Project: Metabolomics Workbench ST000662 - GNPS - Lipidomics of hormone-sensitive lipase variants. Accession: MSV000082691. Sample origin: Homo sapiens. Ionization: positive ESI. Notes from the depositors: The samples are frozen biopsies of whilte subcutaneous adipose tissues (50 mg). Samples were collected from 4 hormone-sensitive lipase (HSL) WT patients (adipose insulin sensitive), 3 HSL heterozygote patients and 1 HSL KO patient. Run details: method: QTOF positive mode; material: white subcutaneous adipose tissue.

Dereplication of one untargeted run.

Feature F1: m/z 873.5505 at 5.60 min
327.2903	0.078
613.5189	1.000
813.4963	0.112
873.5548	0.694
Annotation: C46H82O13P+; most likely C46H81O13P as [M+H]+. No structure assigned.
Annotated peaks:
327.2903: C20H39O3+
613.5189: C40H69O4+
813.4963: C43H74O12P+ (C3H8O lost)
873.5548: C46H82O13P+ precursor

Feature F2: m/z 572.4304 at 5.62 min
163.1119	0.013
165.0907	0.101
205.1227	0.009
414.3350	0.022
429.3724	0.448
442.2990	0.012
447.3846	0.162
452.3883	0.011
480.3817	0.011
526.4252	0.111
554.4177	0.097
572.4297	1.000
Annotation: Level 4: C35H58NO5+.
Annotated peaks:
165.0907: C10H13O2+
429.3724: C29H49O2+
447.3846: C29H51O3+
526.4252: C34H56NO3+ (CH2O2 lost)
554.4177: C35H56NO4+ (H2O lost)
572.4297: C35H58NO5+ precursor

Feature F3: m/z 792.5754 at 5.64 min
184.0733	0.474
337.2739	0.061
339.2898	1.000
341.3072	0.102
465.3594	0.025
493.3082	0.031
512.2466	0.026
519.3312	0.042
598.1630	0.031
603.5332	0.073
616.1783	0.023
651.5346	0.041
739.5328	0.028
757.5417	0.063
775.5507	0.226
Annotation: Composition C42H83NO10P+; not identified further.
Annotated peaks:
184.0733: C5H15NO4P+
337.2739: C21H37O3+
339.2898: C21H39O3+
341.3072: C21H41O3+
519.3312: C23H52O10P+
603.5332: C39H71O4+
651.5346: C36H76O7P+
757.5417: C42H78O9P+ (H2O + NH3 lost)
775.5507: C42H80O10P+ (NH3 lost)

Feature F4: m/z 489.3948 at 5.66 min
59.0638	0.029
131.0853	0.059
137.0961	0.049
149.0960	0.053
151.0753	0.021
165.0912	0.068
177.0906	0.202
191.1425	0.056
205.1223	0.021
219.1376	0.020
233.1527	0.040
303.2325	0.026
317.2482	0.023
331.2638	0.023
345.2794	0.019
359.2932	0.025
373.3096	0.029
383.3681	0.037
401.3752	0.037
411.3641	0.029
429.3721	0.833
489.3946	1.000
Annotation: Composition C31H53O4+; not identified further.
Annotated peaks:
131.0853: C10H11+
137.0961: C9H13O+
149.0960: C10H13O+
165.0912: C10H13O2+
177.0906: C11H13O2+
191.1425: C13H19O+
233.1527: C15H21O2+
383.3681: C28H47+
429.3721: C29H49O2+ (C2H4O2 lost)
489.3946: C31H53O4+ precursor

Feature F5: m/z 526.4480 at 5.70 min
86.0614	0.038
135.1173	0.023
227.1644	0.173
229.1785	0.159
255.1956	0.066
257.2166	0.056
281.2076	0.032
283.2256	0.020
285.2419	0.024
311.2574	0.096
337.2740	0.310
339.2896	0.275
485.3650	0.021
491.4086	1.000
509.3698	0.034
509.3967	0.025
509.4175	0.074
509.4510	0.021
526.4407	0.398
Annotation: DG 28:2, C31H56O5, [M+NH4]+; diacylglycerol by its class-specific fragments.
Annotated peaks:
227.1644: C13H23O3+
255.1956: C15H27O3+
311.2574: C19H35O3+
337.2740: C21H37O3+
339.2896: C21H39O3+
491.4086: C31H55O4+ (H2O + NH3 lost)
509.4175: C31H57O5+ (NH3 lost)

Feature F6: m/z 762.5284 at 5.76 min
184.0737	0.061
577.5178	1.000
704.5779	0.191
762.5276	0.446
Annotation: Level 3: PS 34:1 | C40H76NO10P | [M+H]+.
Annotated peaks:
577.5178: C37H69O4+
762.5276: C40H77NO10P+ precursor

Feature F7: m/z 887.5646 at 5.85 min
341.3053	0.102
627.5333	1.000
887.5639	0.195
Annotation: C47H84O13P+; most likely C47H83O13P as [M+H]+. No structure assigned.
Annotated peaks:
341.3053: C21H41O3+
627.5333: C41H71O4+
887.5639: C47H84O13P+ precursor

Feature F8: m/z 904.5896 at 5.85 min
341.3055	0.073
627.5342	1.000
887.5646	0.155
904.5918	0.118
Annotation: C47H87NO13P+; most likely C47H83O13P as [M+NH4]+. No structure assigned. Class: Glycerophospholipids.
Annotated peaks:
341.3055: C21H41O3+
627.5342: C41H71O4+
887.5646: C47H84O13P+ (NH3 lost)
904.5918: C47H87NO13P+ precursor

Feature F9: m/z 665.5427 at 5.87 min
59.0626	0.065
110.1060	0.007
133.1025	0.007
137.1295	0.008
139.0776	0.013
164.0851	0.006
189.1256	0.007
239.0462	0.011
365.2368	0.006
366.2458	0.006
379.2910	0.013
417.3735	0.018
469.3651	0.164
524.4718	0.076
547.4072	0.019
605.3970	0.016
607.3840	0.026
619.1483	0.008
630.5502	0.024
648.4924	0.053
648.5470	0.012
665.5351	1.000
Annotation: No confident match or formula.

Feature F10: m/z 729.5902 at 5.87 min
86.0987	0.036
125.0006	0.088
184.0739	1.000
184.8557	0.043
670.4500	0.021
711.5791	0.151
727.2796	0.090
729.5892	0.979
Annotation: SM 36:2;O2, C41H81N2O6P, [M+H]+; sphingomyelin by its class-specific fragments.
Annotated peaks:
125.0006: C2H6O4P+
184.0739: C5H15NO4P+
711.5791: C41H80N2O5P+ (H2O lost)
729.5892: C41H82N2O6P+ precursor

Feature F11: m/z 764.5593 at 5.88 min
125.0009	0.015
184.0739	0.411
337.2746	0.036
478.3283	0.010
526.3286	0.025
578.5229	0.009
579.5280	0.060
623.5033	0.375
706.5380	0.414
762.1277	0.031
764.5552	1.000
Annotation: Level 3: PC O-36:6 | C44H78NO7P | [M+H]+.
Annotated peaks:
184.0739: C5H15NO4P+
337.2746: C21H37O3+
526.3286: C28H49NO6P+
764.5552: C44H79NO7P+ precursor

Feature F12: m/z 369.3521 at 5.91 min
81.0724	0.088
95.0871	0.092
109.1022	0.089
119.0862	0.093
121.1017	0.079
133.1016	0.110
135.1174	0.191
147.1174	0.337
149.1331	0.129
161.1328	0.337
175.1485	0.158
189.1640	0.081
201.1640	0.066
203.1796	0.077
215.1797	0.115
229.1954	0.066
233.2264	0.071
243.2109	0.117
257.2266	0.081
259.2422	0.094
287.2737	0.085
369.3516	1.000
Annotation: Composition C27H45+; not identified further.
Annotated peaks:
109.1022: C8H13+
119.0862: C9H11+
121.1017: C9H13+
133.1016: C10H13+
135.1174: C10H15+
147.1174: C11H15+
149.1331: C11H17+
161.1328: C12H17+
175.1485: C13H19+
189.1640: C14H21+
201.1640: C15H21+
203.1796: C15H23+
215.1797: C16H23+
229.1954: C17H25+
233.2264: C17H29+
243.2109: C18H27+
257.2266: C19H29+
259.2422: C19H31+
287.2737: C21H35+ (C6H10 lost)
369.3516: C27H45+ precursor
